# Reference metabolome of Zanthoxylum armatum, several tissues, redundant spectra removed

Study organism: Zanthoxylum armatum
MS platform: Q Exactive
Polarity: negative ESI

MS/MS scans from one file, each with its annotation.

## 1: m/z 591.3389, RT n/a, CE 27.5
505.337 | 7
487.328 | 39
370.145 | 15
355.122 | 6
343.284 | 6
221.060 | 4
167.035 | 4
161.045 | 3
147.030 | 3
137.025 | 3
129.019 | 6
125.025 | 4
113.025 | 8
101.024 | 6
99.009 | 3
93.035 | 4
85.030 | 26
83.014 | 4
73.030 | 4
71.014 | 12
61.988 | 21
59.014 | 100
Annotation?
Fragment formulas: 487.328 C26H47O8-, 85.030 C4H5O2-, 71.014 C3H3O2-, 59.014 C2H3O2-. Composition C29H51O12-; not identified further. (p = 0.95)

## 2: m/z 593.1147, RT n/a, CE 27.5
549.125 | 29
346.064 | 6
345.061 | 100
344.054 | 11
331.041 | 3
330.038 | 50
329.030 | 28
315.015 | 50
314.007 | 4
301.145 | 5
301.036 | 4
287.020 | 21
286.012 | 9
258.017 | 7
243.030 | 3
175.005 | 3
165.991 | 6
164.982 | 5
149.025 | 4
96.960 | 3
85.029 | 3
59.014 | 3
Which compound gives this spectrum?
Main product ions: 549.125 C25H25O14-, 345.061 C17H13O8-. C26H25O16-; most likely C26H26O16 as [M-H]-. No structure assigned. Class: Flavonoids. (p = 0.94)

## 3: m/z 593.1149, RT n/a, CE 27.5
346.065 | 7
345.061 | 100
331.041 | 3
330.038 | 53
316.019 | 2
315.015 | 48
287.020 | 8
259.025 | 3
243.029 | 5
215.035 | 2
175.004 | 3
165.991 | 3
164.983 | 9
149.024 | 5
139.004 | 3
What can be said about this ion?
Fragments: 345.061 C17H13O8-, 149.024 C8H5O3-. C26H25O16-; most likely C26H26O16 as [M-H]-. No structure assigned. Class: Flavonoids. (p = 0.98)
